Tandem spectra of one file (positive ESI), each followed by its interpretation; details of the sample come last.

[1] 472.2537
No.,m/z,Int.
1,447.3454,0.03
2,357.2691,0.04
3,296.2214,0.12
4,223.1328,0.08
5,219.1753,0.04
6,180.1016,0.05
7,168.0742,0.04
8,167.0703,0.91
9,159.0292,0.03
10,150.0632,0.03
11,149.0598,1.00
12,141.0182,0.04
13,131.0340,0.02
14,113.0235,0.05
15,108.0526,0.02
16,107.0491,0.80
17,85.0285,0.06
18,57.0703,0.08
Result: Likely formula C23H34O9 ([M+NH4]+, ion C23H38NO9+). Confidence 0.91. RT 295 s.
Peak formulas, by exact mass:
- 296.2214 C17H30NO3+
- 223.1328 C13H19O3+
- 180.1016 C10H14NO2+
- 167.0703 C9H11O3+
- 149.0598 C9H9O2+
- 113.0235 C5H5O3+
- 107.0491 C7H7O+
- 85.0285 C4H5O2+
- 57.0703 C4H9+
Structure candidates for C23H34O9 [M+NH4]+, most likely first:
- CC(C)(C)c1cc(CCC(=O)OC2OC(C(=O)O)C(O)C(O)C2O)cc(C(C)(C)C)c1O (in silico), p=19%
- other, p=81%

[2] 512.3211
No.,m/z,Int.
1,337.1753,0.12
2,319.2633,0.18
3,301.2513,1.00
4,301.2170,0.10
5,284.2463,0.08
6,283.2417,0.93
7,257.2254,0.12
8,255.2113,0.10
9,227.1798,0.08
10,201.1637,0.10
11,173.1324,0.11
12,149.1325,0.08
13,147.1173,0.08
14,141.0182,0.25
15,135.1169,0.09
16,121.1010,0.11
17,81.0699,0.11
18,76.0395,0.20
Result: Likely formula C27H42O8 ([M+NH4]+, ion C27H46NO8+). Class: Steroids and steroid derivatives. Confidence 0.96. RT 298 s.
Peak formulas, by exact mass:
- 319.2633 C21H35O2+
- 301.2513 C21H33O+
- 301.2170 C20H29O2+
- 283.2417 C21H31+
- 257.2254 C19H29+
- 255.2113 C19H27+
- 227.1798 C17H23+
- 201.1637 C15H21+
- 173.1324 C13H17+
- 149.1325 C11H17+
- 147.1173 C11H15+
- 141.0182 C6H5O4+
- 135.1169 C10H15+
- 121.1010 C9H13+
- 81.0699 C6H9+
Structure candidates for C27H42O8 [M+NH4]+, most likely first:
- CC(=O)C1CCC2C3CCC4CC(OC5OC(C(=O)O)C(O)C(O)C5O)CCC4(C)C3CCC12C (in silico), p=19%
- other, p=81%

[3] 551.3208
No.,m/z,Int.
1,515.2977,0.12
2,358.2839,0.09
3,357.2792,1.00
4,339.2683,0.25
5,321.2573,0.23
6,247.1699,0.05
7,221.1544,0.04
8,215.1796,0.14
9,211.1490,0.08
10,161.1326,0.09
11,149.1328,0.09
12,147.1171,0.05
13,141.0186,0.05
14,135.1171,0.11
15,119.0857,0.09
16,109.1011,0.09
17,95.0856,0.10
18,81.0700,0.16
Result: Ion formula C30H47O9+; adduct and structure open. Class: Steroids and steroid derivatives. Confidence 1.00. RT 298 s.
Peak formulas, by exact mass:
- 515.2977 C30H43O7+
- 357.2792 C24H37O2+
- 339.2683 C24H35O+
- 321.2573 C24H33+
- 247.1699 C16H23O2+
- 221.1544 C14H21O2+
- 215.1796 C16H23+
- 211.1490 C16H19+
- 161.1326 C12H17+
- 149.1328 C11H17+
- 147.1171 C11H15+
- 141.0186 C6H5O4+
- 135.1171 C10H15+
- 119.0857 C9H11+
- 109.1011 C8H13+
- 95.0856 C7H11+
- 81.0700 C6H9+

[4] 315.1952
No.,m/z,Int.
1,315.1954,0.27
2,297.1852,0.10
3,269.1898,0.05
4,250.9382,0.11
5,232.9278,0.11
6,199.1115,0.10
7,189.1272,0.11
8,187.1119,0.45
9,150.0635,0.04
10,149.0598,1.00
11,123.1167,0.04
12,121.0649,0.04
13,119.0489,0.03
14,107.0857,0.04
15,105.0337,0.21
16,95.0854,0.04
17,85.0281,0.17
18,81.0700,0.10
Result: Ion formula C20H27O3+; adduct and structure open. Confidence 1.00. RT 299 s.
Peak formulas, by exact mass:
- 315.1954 C20H27O3+ (precursor)
- 297.1852 C20H25O2+
- 269.1898 C19H25O+
- 199.1115 C14H15O+
- 189.1272 C13H17O+
- 187.1119 C13H15O+
- 149.0598 C9H9O2+
- 107.0857 C8H11+
- 105.0337 C7H5O+
- 95.0854 C7H11+
- 85.0281 C4H5O2+
- 81.0700 C6H9+

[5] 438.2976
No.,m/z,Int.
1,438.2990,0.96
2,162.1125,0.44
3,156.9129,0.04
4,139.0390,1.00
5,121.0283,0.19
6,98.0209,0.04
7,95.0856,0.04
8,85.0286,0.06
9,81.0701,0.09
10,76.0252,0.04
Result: Ion formula C26H41NNaO3+; adduct and structure open. Another ion of the same compound would help confirm this. Confidence 0.98. RT 305 s.
Peak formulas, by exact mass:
- 438.2990 C26H41NNaO3+ (precursor)
- 162.1125 C7H16NO3+
- 139.0390 C7H7O3+
- 121.0283 C7H5O2+
- 85.0286 C4H5O2+
- 81.0701 C6H9+

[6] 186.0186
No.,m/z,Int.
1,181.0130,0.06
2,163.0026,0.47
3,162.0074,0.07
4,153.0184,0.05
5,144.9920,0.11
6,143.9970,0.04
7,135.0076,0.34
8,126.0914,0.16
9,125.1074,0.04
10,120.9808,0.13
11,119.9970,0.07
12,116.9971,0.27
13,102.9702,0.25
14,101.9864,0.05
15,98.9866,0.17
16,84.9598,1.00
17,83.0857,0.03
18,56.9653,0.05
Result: Unknown. RT 305 s.

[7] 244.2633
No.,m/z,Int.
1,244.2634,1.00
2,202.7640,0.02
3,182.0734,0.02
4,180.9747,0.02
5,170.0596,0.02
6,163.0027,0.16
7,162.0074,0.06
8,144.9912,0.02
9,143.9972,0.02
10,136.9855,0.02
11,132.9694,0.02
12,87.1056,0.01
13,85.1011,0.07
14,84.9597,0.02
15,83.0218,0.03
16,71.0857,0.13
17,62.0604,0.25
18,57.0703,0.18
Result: Likely formula C15H33NO ([M+H]+, ion C15H34NO+). Confidence 0.90. RT 309 s.
Peak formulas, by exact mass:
- 244.2634 C15H34NO+ (precursor)
- 85.1011 C6H13+
- 71.0857 C5H11+
- 62.0604 C2H8NO+
- 57.0703 C4H9+
Structure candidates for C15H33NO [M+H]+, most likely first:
- 2-(tridecan-2-ylamino)ethanol, CCCCCCCCCCCC(C)NCCO, p=34%
- 2-tridecoxyethanamine, CCCCCCCCCCCCCOCCN, p=6%
- other, p=60%

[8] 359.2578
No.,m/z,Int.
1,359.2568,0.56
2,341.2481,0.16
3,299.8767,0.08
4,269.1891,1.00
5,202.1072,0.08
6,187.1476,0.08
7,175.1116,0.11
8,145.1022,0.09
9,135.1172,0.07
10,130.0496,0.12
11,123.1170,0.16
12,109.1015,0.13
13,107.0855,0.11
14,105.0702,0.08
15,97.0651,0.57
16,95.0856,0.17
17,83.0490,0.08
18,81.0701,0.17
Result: Ion formula C23H35O3+; adduct and structure open. Class: Steroids and steroid derivatives. Confidence 1.00. RT 309 s.
Peak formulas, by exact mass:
- 359.2568 C23H35O3+ (precursor)
- 341.2481 C23H33O2+
- 269.1891 C19H25O+
- 187.1476 C14H19+
- 175.1116 C12H15O+
- 135.1172 C10H15+
- 123.1170 C9H15+
- 109.1015 C8H13+
- 107.0855 C8H11+
- 105.0702 C8H9+
- 97.0651 C6H9O+
- 95.0856 C7H11+
- 83.0490 C5H7O+
- 81.0701 C6H9+

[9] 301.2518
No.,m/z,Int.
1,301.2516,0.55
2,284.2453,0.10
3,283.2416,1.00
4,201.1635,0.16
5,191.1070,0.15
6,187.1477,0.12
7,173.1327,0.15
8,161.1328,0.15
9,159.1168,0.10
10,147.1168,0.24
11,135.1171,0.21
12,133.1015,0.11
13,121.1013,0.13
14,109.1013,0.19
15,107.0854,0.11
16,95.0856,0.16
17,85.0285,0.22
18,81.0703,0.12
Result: Ion formula C21H33O+; adduct and structure open. Class: Steroids and steroid derivatives. Confidence 1.00. RT 316 s.
Peak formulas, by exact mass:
- 301.2516 C21H33O+ (precursor)
- 283.2416 C21H31+
- 201.1635 C15H21+
- 187.1477 C14H19+
- 173.1327 C13H17+
- 161.1328 C12H17+
- 159.1168 C12H15+
- 147.1168 C11H15+
- 135.1171 C10H15+
- 133.1015 C10H13+
- 121.1013 C9H13+
- 109.1013 C8H13+
- 107.0854 C8H11+
- 95.0856 C7H11+
- 81.0703 C6H9+

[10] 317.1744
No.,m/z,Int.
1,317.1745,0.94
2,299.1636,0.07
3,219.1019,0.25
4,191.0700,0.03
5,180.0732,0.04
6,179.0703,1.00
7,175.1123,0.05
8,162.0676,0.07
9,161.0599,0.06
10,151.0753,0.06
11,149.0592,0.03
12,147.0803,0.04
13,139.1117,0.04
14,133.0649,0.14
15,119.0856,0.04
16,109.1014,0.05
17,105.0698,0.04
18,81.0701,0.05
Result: Ion formula C19H25O4+; adduct and structure open. Confidence 0.99. RT 316 s.
Peak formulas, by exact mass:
- 317.1745 C19H25O4+ (precursor)
- 299.1636 C19H23O3+
- 219.1019 C13H15O3+
- 179.0703 C10H11O3+
- 175.1123 C12H15O+
- 161.0599 C10H9O2+
- 151.0753 C9H11O2+
- 133.0649 C9H9O+
- 109.1014 C8H13+
- 81.0701 C6H9+

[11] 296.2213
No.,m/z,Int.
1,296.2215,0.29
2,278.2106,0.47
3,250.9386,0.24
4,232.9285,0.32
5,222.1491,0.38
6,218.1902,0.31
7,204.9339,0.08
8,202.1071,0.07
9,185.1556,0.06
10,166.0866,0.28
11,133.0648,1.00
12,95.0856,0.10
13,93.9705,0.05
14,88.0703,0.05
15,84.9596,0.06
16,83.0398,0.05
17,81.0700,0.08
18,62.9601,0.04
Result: Ion formula C17H30NO3+; adduct and structure open. Confidence 0.95. RT 318 s.
Peak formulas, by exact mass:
- 296.2215 C17H30NO3+ (precursor)
- 278.2106 C17H28NO2+
- 222.1491 C13H20NO2+
- 218.1902 C15H24N+
- 166.0866 C9H12NO2+
- 133.0648 C9H9O+
- 95.0856 C7H11+
- 81.0700 C6H9+

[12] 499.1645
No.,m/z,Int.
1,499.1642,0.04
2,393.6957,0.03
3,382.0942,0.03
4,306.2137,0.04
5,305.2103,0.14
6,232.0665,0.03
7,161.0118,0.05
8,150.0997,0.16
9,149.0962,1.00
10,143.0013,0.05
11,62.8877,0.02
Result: Unknown. RT 331 s.

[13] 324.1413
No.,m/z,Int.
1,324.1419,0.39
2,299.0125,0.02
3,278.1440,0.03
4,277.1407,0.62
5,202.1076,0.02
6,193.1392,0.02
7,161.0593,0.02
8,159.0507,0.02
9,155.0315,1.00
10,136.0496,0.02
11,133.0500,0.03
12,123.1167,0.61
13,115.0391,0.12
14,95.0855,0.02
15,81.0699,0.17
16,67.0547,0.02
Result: Likely formula C14H23NO6 ([M+Na]+, ion C14H23NNaO6+). Class: Fatty Acyls. Confidence 0.96. RT 331 s.
Peak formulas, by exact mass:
- 324.1419 C14H23NNaO6+ (precursor)
- 155.0315 C5H8NaO4+
- 123.1167 C9H15+
- 115.0391 C5H7O3+
- 81.0699 C6H9+

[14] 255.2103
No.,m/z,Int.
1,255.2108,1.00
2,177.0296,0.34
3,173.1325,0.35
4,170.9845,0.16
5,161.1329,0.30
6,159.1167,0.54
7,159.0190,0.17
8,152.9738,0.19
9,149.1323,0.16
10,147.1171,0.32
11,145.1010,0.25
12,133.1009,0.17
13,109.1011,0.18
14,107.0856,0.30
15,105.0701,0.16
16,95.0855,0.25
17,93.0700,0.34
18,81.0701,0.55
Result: Ion formula C19H27+; adduct and structure open. Confidence 1.00. RT 332 s.
Peak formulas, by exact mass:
- 255.2108 C19H27+ (precursor)
- 173.1325 C13H17+
- 161.1329 C12H17+
- 159.1167 C12H15+
- 149.1323 C11H17+
- 147.1171 C11H15+
- 145.1010 C11H13+
- 133.1009 C10H13+
- 109.1011 C8H13+
- 107.0856 C8H11+
- 105.0701 C8H9+
- 95.0855 C7H11+
- 93.0700 C7H9+
- 81.0701 C6H9+
Structure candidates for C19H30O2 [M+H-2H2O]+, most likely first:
- CC12C=CCC1C1C(O)CC3CC(O)CCC3(C)C1CC2, p=7%
- CC12C=CC3C(CCC4CC(O)CCC43C)C1CCC2O, p=5%
- Cetadiol, CC12CCC3C(CC=C4CC(O)CCC43C)C1CC(O)C2, p=3%
- other, p=85%

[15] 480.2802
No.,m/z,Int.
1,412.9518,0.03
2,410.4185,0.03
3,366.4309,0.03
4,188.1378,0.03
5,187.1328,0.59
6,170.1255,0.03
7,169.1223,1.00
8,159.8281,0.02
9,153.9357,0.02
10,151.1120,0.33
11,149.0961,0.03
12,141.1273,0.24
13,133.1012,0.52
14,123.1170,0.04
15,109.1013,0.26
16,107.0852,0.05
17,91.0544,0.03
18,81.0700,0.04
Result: Likely formula C22H38O10 ([M+NH4]+, ion C22H42NO10+). Class: Fatty Acyls. Confidence 0.96. RT 334 s.
Peak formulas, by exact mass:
- 187.1328 C10H19O3+
- 169.1223 C10H17O2+
- 151.1120 C10H15O+
- 141.1273 C9H17O+
- 133.1012 C10H13+
- 123.1170 C9H15+
- 109.1013 C8H13+
- 107.0852 C8H11+

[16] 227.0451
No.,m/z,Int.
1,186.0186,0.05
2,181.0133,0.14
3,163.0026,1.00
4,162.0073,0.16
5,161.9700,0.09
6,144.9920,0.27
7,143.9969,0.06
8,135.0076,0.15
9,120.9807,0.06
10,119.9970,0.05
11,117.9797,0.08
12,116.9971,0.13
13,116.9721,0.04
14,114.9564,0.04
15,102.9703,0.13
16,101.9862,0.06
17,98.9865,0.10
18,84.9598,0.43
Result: Unassigned. RT 337 s.

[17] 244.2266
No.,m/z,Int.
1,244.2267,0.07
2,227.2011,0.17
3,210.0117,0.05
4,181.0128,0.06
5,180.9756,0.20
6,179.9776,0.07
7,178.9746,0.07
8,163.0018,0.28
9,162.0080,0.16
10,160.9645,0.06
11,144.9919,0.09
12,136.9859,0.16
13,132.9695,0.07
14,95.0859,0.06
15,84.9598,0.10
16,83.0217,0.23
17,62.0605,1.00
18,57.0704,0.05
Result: [M+H]+ of NAE 12:0, C14H29NO2 (rule-based lipid annotation). Branching and the place of the chain on the backbone are not determined. RT 338 s.
Peak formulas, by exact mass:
- 244.2267 C14H30NO2+ (precursor)
- 227.2011 C14H27O2+
- 95.0859 C7H11+
- 62.0605 C2H8NO+
- 57.0704 C4H9+

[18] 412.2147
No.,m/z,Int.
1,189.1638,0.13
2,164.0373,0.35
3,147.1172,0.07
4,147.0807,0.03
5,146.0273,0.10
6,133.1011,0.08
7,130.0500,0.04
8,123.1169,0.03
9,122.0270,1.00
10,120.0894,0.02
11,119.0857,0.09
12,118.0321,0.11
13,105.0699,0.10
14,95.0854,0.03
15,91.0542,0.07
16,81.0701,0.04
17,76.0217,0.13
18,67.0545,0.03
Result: Likely formula C21H33NO5S ([M+H]+, ion C21H34NO5S+). Class: Carboxylic acids and derivatives. Confidence 0.93. RT 340 s.
Peak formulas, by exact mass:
- 189.1638 C14H21+
- 164.0373 C5H10NO3S+
- 147.1172 C11H15+
- 146.0273 C5H8NO2S+
- 133.1011 C10H13+
- 130.0500 C5H8NO3+
- 122.0270 C3H8NO2S+
- 119.0857 C9H11+
- 118.0321 C4H8NOS+
- 105.0699 C8H9+
- 91.0542 C7H7+
- 76.0217 C2H6NS+
Structure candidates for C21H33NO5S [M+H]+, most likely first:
- CCCCCCCC=CC=CC=CC(CC(=O)O)SCC(NC(C)=O)C(=O)O (in silico), p=14%
- CCCCCC=CC=CC=CC(CCCC(=O)O)SCC(NC(C)=O)C(=O)O (in silico), p=3%
- other, p=83%

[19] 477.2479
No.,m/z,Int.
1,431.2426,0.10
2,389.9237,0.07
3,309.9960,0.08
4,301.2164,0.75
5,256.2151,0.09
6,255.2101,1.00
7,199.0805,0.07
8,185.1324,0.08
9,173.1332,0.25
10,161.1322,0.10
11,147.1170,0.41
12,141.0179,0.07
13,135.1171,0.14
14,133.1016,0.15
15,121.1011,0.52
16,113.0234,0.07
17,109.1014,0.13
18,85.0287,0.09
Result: Ion formula C26H37O8+; adduct and structure open. Confidence 0.96. RT 344 s.
Peak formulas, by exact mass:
- 431.2426 C25H35O6+
- 301.2164 C20H29O2+
- 255.2101 C19H27+
- 199.0805 C6H15O7+
- 185.1324 C14H17+
- 173.1332 C13H17+
- 161.1322 C12H17+
- 147.1170 C11H15+
- 141.0179 C6H5O4+
- 135.1171 C10H15+
- 133.1016 C10H13+
- 121.1011 C9H13+
- 113.0234 C5H5O3+
- 109.1014 C8H13+
- 85.0287 C4H5O2+

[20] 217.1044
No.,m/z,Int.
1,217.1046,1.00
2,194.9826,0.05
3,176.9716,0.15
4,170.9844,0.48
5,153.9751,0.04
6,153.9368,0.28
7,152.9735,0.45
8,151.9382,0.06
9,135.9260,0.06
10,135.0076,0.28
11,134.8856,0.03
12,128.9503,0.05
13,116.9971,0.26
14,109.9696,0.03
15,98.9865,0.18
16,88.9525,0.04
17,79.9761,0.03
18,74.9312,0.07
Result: Unknown. RT 351 s.

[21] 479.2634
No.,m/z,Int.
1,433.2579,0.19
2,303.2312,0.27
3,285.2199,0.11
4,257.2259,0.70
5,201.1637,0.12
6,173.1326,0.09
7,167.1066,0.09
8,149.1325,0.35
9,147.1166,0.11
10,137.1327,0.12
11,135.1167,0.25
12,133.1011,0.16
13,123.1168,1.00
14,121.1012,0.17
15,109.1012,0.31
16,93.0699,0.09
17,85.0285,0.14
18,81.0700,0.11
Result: Ion formula C26H39O8+; adduct and structure open. Confidence 0.99. RT 355 s.
Peak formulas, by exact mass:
- 433.2579 C25H37O6+
- 303.2312 C20H31O2+
- 285.2199 C20H29O+
- 257.2259 C19H29+
- 201.1637 C15H21+
- 173.1326 C13H17+
- 167.1066 C10H15O2+
- 149.1325 C11H17+
- 147.1166 C11H15+
- 137.1327 C10H17+
- 135.1167 C10H15+
- 133.1011 C10H13+
- 123.1168 C9H15+
- 121.1012 C9H13+
- 109.1012 C8H13+
- 93.0699 C7H9+
- 85.0285 C4H5O2+
- 81.0700 C6H9+

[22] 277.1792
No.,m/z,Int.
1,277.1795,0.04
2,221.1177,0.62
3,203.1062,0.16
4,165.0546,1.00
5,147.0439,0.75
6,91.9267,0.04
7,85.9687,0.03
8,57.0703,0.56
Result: Ion formula C17H25O3+; adduct and structure open. Class: Cinnamic acids and derivatives. Confidence 1.00. RT 357 s.
Peak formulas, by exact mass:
- 277.1795 C17H25O3+ (precursor)
- 221.1177 C13H17O3+
- 203.1062 C13H15O2+
- 165.0546 C9H9O3+
- 147.0439 C9H7O2+
- 57.0703 C4H9+

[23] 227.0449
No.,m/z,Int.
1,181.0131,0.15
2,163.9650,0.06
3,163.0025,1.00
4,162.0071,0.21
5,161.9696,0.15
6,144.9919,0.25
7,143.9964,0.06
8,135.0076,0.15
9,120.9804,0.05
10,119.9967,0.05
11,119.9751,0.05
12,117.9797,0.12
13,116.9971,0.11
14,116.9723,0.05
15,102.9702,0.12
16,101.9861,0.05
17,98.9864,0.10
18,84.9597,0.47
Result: No annotation. RT 367 s.

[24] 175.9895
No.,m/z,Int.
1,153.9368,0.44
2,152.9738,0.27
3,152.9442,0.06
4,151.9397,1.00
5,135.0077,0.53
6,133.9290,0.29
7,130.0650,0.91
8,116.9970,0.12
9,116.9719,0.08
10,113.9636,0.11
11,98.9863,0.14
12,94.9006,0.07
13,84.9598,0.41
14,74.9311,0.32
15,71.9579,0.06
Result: Not annotated. RT 382 s.

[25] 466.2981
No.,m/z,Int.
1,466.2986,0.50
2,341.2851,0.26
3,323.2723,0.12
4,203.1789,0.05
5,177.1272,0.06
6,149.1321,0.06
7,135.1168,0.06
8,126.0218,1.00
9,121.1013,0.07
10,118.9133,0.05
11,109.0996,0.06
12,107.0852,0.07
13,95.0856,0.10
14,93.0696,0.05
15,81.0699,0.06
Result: Ion formula C26H44NO4S+; adduct and structure open. Class: Steroids and steroid derivatives. Confidence 1.00. RT 387 s.
Peak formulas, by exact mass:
- 466.2986 C26H44NO4S+ (precursor)
- 341.2851 C24H37O+
- 323.2723 C24H35+
- 203.1789 C15H23+
- 177.1272 C12H17O+
- 149.1321 C11H17+
- 135.1168 C10H15+
- 126.0218 C2H8NO3S+
- 121.1013 C9H13+
- 107.0852 C8H11+
- 95.0856 C7H11+
- 93.0696 C7H9+
- 81.0699 C6H9+

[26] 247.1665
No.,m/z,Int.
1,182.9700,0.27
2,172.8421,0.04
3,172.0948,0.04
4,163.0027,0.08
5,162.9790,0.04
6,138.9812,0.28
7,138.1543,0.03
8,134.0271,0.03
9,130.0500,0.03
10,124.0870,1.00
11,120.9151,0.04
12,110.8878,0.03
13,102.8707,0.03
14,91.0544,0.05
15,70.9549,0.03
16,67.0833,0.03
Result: No annotation. RT 447 s.

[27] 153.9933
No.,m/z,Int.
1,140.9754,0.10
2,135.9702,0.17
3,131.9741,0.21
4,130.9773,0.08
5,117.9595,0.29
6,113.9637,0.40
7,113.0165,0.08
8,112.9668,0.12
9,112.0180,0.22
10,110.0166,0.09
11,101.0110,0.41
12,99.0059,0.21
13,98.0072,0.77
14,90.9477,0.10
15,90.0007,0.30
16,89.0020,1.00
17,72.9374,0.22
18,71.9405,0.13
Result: No confident match or formula. RT 448 s.

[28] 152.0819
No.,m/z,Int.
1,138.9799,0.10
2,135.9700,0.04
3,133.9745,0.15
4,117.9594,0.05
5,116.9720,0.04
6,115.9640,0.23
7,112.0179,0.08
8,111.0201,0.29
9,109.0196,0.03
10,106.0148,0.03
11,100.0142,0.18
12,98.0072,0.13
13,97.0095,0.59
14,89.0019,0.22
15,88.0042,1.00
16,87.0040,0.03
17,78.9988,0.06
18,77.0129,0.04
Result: Unknown. RT 452 s.

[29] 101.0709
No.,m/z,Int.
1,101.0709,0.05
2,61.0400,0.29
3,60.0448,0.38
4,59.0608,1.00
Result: Ion formula C4H9N2O+; adduct and structure open. Confidence 1.00. RT 536 s.
Peak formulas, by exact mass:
- 101.0709 C4H9N2O+ (precursor)
- 60.0448 C2H6NO+
- 59.0608 C2H7N2+

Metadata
Sample origin: Homo sapiens
Acquired on: Q Exactive
Method: C18 RP-UHPLC, positive mode, Q Exactive
Material: urine
Title: IIN - Seed Urine Data
Accession: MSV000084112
